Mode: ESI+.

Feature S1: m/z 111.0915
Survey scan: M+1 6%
strong (>30%): 111.092 [C6H11N2+ precursor]
medium (5-30%): 70.065 [C4H8N+ loss of C2H3N]
weak (<5%): 42.034 43.054 [C3H7+ loss of C3H4N2]
Assignment: Composition C6H11N2+; not identified further. Confidence 0.99. RT 9.5 min. CE 50.

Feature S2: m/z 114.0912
strong (>30%): 44.049 [C2H6N+ loss of C4H6O]
medium (5-30%): 72.081 [C4H10N+ loss of C2H2O] 86.071 114.091 [C6H12NO+ precursor]
weak (<5%): 55.054 58.065 70.065 86.060 [C4H8NO+ loss of C2H4]
Assignment: Composition C6H12NO+; not identified further. Confidence 0.97. RT 9.5 min. CE 50.

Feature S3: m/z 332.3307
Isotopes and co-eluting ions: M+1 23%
strong (>30%): 58.065 [C3H8N+] 91.054 [C7H7+] 332.331 [C23H42N+ precursor]
medium (5-30%): 240.268 [C16H34N+ loss of C7H8]
Assignment: Composition C23H42N+; not identified further. Likely class: Benzene and substituted derivatives. Confidence 1.00. RT 9.5 min. CE 50.

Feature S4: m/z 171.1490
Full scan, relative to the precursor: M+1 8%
strong (>30%): 46.065 [C2H8N+] 55.054 [C4H7+] 72.044 [C3H6NO+ loss of C6H13N] 89.071 [C3H9N2O+ loss of C6H10] 100.112 [C6H14N+ from *NC1CCCCC1] 171.150 [C9H19N2O+ precursor]
medium (5-30%): 57.071 [C4H9+] 83.085 [C6H11+ from *C1CCCCC1]
Assignment: Best structure, with high confidence: 3-Cyclohexyl-1,1-dimethylurea, CN(C)C(=O)NC1CCCCC1 (C9H18N2O, [M+H]+). Likely class: Organic carbonic acids and derivatives. Confidence 0.91. RT 9.4 min. CE 50.
Possible structures for C9H18N2O [M+H]+ (probability): 0.91 3-Cyclohexyl-1,1-dimethylurea, CN(C)C(=O)NC1CCCCC1; 0.09 other

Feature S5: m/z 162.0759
strong (>30%): 60.081 [C3H10N+] 103.039 [C4H7O3+ loss of C2H5NO] 127.040
Assignment: Composition C6H12NO4+; not identified further. Confidence 0.97. RT 9.5 min. CE 50.

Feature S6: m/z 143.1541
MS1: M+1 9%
strong (>30%): 72.081 [C4H10N+ loss of C4H9N] 100.112 [C6H14N+ loss of C2H5N]
medium (5-30%): 55.054 [C4H7+ loss of C4H12N2] 109.883
Assignment: Composition C8H19N2+; not identified further. Confidence 1.00. RT 9.5 min. CE 50.

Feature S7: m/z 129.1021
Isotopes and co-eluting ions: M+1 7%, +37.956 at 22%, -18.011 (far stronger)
strong (>30%): 112.099 129.102 [C6H13N2O+ precursor]
medium (5-30%): 51.938 73.059 83.060 [C4H7N2+ loss of C2H6O]
Assignment: Composition C6H13N2O+; not identified further. Confidence 0.98. RT 9.5 min. CE 50.
Possible structures for C6H12N2O [M+H]+ (probability): 0.37 N-(3,4,5,6-tetrahydro-2H-azepin-7-yl)hydroxylamine, ONC1=NCCCCC1; 0.63 other

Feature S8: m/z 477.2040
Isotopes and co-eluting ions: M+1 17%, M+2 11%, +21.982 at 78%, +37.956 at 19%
strong (>30%): 239.106
medium (5-30%): 88.076 [C4H10NO+] 131.118 [C6H15N2O+]
weak (<5%): 70.065 112.100 152.038 [C4H10NO3S+] 239.137
Assignment: Composition C16H37N4O8S2+; not identified further. Likely class: Diazinanes. Confidence 0.99. RT 9.5 min. CE 50.

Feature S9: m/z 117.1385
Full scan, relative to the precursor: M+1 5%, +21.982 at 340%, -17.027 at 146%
strong (>30%): 58.065 [C3H8N+ loss of C3H9N] 72.081 [C4H10N+ loss of C2H7N] 100.112 [C6H14N+ loss of NH3]
medium (5-30%): 117.139 [C6H17N2+ precursor]
Assignment: Ion C6H17N2+, likely [M+H]+ of C6H16N2; structure open. Likely class: Organonitrogen compounds. Confidence 0.98. RT 9.5 min. CE 50.

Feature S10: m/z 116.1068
strong (>30%): 70.065 [C4H8N+ loss of C2H6O] 72.081 [C4H10N+ loss of C2H4O]
medium (5-30%): 73.084 98.097 [C6H12N+ loss of H2O] 116.108 [C6H14NO+ precursor]
weak (<5%): 42.034 [C2H4N+ loss of C4H10O] 47.978 106.960
Assignment: Composition C6H14NO+; not identified further. Confidence 1.00. RT 9.5 min. CE 50.

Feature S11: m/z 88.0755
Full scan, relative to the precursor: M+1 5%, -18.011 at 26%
strong (>30%): 43.018 [C2H3O+ loss of C2H7N] 70.065 [C4H8N+ loss of H2O] 88.076 [C4H10NO+ precursor]
Assignment: Composition C4H10NO+; not identified further. Possibly formed in the source. Confidence 1.00. RT 9.5 min. CE 50.

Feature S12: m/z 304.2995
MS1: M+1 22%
strong (>30%): 58.065 [C3H8N+] 91.054 [C7H7+] 304.300 [C21H38N+ precursor]
medium (5-30%): 212.237 [C14H30N+ loss of C7H8]
weak (<5%): 91.975 115.900
Assignment: Composition C21H38N+; not identified further. Likely class: Benzene and substituted derivatives. Confidence 1.00. RT 9.5 min. CE 50.

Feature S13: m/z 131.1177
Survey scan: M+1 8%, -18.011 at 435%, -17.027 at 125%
strong (>30%): 131.118 [C6H15N2O+ precursor]
medium (5-30%): 57.070 [C4H9+ loss of C2H6N2O] 70.065 [C4H8N+ loss of C2H7NO] 88.076 [C4H10NO+ loss of C2H5N]
Assignment: Composition C6H15N2O+; not identified further. Possibly formed in the source. Confidence 1.00. RT 9.5 min. CE 50.

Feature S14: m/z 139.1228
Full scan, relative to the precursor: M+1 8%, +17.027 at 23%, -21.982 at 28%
strong (>30%): 139.123 [C8H15N2+ precursor]
medium (5-30%): 42.034 [C2H4N+ loss of C6H11N] 70.065 [C4H8N+ loss of C4H7N] 92.110 98.096 [C6H12N+ loss of C2H3N] 111.091 [C6H11N2+ loss of C2H4]
weak (<5%): 40.907 44.049 [C2H6N+ loss of C6H9N] 97.076 [C5H9N2+ loss of C3H6] 101.088 110.084 124.100 129.090
Assignment: Composition C8H15N2+; not identified further. Confidence 1.00. RT 9.5 min. CE 50.

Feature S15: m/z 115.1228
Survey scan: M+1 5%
strong (>30%): 72.081 [C4H10N+ loss of C2H5N]
medium (5-30%): 44.050 [C2H6N+ loss of C4H9N] 55.054 [C4H7+ loss of C2H8N2] 70.065 [C4H8N+ loss of C2H7N] 98.096 [C6H12N+ loss of NH3] 115.123 [C6H15N2+ precursor]
Assignment: Ion C6H15N2+, likely [M+H]+ of C6H14N2; structure open. Confidence 0.74. RT 9.5 min. CE 50.
Possible structures for C6H14N2 [M+H]+ (probability): 0.05 2,4,5-trimethylimidazolidine, CC1NC(C)C(C)N1; 0.04 2-methyl-1,3-diazepane, CC1NCCCCN1; 0.04 N'-ethenylbutane-1,4-diamine, C=CNCCCCN; 0.03 2-(aziridin-1-yl)-2-methylpropan-1-amine, CC(C)(CN)N1CC1; 0.84 other

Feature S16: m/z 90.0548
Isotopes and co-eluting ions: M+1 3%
strong (>30%): 44.049 [C2H6N+ loss of CH2O2] 72.081
medium (5-30%): 90.055 [C3H8NO2+ precursor]
Assignment: Composition C3H8NO2+; not identified further. Likely class: Carboxylic acids and derivatives. Possibly formed in the source. Confidence 1.00. RT 9.5 min. CE 50.

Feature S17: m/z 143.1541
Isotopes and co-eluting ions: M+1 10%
strong (>30%): 72.081 [C4H10N+ loss of C4H9N] 100.112 [C6H14N+ loss of C2H5N]
medium (5-30%): 44.050 [C2H6N+ loss of C6H13N] 55.054 [C4H7+ loss of C4H12N2] 82.922 106.980
Assignment: Composition C8H19N2+; not identified further. Confidence 1.00. RT 9.5 min. CE 50.

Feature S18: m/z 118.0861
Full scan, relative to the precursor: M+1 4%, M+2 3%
strong (>30%): 48.024 56.050 [C3H6N+ loss of C2H6O2] 64.928 74.060 [C3H8NO+ loss of C2H4O] 93.861 95.122
Assignment: Composition C5H12NO2+; not identified further. Confidence 0.98. RT 9.4 min. CE 50.

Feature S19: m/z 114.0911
strong (>30%): 44.049 [C2H6N+ loss of C4H6O]
medium (5-30%): 72.081 [C4H10N+ loss of C2H2O] 86.071 114.091 [C6H12NO+ precursor]
weak (<5%): 43.018 [C2H3O+ loss of C4H9N] 55.054 58.065 70.065 86.060 [C4H8NO+ loss of C2H4]
Assignment: Composition C6H12NO+; not identified further. Confidence 0.97. RT 9.4 min. CE 50.

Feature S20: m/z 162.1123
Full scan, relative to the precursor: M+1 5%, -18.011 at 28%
strong (>30%): 60.081 [C3H10N+] 103.039 [C4H7O3+ loss of C3H9N] 162.113 [C7H16NO3+ precursor]
medium (5-30%): 57.034 [C3H5O+] 81.884
Assignment: Composition C7H16NO3+; not identified further. Confidence 1.00. RT 9.5 min. CE 50.

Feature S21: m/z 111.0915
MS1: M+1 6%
strong (>30%): 111.092 [C6H11N2+ precursor]
medium (5-30%): 70.065 [C4H8N+ loss of C2H3N]
weak (<5%): 41.039 42.034 [C2H4N+ loss of C4H7N] 43.054 [C3H7+ loss of C3H4N2]
Assignment: Composition C6H11N2+; not identified further. Confidence 0.99. RT 9.5 min. CE 50.

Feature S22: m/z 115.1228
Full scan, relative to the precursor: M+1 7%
strong (>30%): 72.081 [C4H10N+ loss of C2H5N]
medium (5-30%): 55.054 [C4H7+ loss of C2H8N2] 70.065 [C4H8N+ loss of C2H7N] 115.123 [C6H15N2+ precursor]
weak (<5%): 44.050 [C2H6N+ loss of C4H9N] 98.096 [C6H12N+ loss of NH3]
Assignment: Ion C6H15N2+, likely [M+H]+ of C6H14N2; structure open. Confidence 0.74. RT 9.4 min. CE 50.
Possible structures for C6H14N2 [M+H]+ (probability): 0.05 2,4,5-trimethylimidazolidine, CC1NC(C)C(C)N1; 0.04 2-methyl-1,3-diazepane, CC1NCCCCN1; 0.04 N'-ethenylbutane-1,4-diamine, C=CNCCCCN; 0.03 2-(aziridin-1-yl)-2-methylpropan-1-amine, CC(C)(CN)N1CC1; 0.84 other

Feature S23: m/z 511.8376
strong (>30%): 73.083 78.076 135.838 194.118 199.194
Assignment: No confident match or formula. RT 9.5 min. CE 50.

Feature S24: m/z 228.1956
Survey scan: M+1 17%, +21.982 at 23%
strong (>30%): 67.054 [C5H7+] 95.085 [C7H11+] 126.916 204.168
Assignment: Composition C13H26NO2+; not identified further. Confidence 0.99. RT 9.5 min. CE 50.

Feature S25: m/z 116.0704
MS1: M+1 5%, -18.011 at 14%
strong (>30%): 70.065 [C4H8N+ pyrrolinium (proline/pyrrolidine immonium)]
medium (5-30%): 72.081 [C4H10N+ loss of CO2] 73.084 98.096 116.071 [C5H10NO2+ precursor]
weak (<5%): 80.926
Assignment: Best structure, with high confidence: Proline, O=C(O)C1CCCN1 (C5H9NO2, [M+H]+). Confidence 0.95. RT 9.5 min. CE 50.
Possible structures for C5H9NO2 [M+H]+ (probability): 0.95 Proline, O=C(O)C1CCCN1; 0.05 other

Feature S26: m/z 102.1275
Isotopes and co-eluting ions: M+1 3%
strong (>30%): 102.128 [C6H16N+ precursor]
medium (5-30%): 46.065 [C2H8N+ loss of C4H8] 74.097 [C4H12N+ loss of C2H4]
weak (<5%): 57.070 [C4H9+ loss of C2H7N] 58.065 [C3H8N+ loss of C3H8] 69.028
Assignment: Composition C6H16N+; not identified further. Confidence 1.00. RT 9.5 min. CE 50.

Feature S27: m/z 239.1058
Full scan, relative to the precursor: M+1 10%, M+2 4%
strong (>30%): 239.106 [C8H19N2O4S+ precursor]
medium (5-30%): 70.065 [C4H8N+] 84.081 [C5H10N+] 88.076 [C4H10NO+] 89.060 99.091 [C5H11N2+] 112.100 128.095 131.118 [C6H15N2O+] 152.038 [C4H10NO3S+ loss of C4H9NO]
weak (<5%): 51.956 134.941 143.119 [C7H15N2O+ loss of CH4O3S] 174.047
Assignment: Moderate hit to 4-(2-Hydroxyethyl)-1-piperazineethanesulfonic acid, O=S(=O)([O-])CCN1CC[NH+](CCO)CC1; C8H18N2O4S as [M+H]+. The formula is firmer than the structure. RT 9.5 min. CE 50.

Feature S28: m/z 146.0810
strong (>30%): 72.081 [C4H10N+ loss of C2H2O3]
medium (5-30%): 58.065 [C3H8N+ loss of C3H4O3] 84.081 [C5H10N+ loss of CH2O3] 112.112 129.139 146.082 [C6H12NO3+ precursor]
weak (<5%): 136.023
Assignment: Ion C6H12NO3+, likely [M+H]+ of C6H11NO3; structure open. Likely class: Carboxylic acids and derivatives. Confidence 0.97. RT 9.5 min. CE 50.

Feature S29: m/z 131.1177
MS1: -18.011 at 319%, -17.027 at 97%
strong (>30%): 131.118 [C6H15N2O+ precursor]
medium (5-30%): 44.049 [C2H6N+ loss of C4H9NO] 68.978 70.065 [C4H8N+ loss of C2H7NO] 88.076 [C4H10NO+ loss of C2H5N] 97.052 118.908
Assignment: Composition C6H15N2O+; not identified further. Possibly formed in the source. Confidence 1.00. RT 9.5 min. CE 50.

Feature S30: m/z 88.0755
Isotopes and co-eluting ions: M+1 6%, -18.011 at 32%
strong (>30%): 43.018 [C2H3O+ loss of C2H7N] 70.065 [C4H8N+ loss of H2O] 88.076 [C4H10NO+ precursor]
medium (5-30%): 71.049 [C4H7O+ loss of NH3] 76.971
Assignment: Composition C4H10NO+; not identified further. Possibly formed in the source. Confidence 1.00. RT 9.4 min. CE 50.

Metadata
Sample origin: Homo sapiens (uninfected)
Instrument: Thermo Orbitrap Exploris 240
Sample: time: 8 h; material: red blood cells; dose: 41 µM; health: uninfected; chromatography: HILIC; Atlantis Premier BEH Z-HILIC (100 x 2.1mm, 1.7um)
Study: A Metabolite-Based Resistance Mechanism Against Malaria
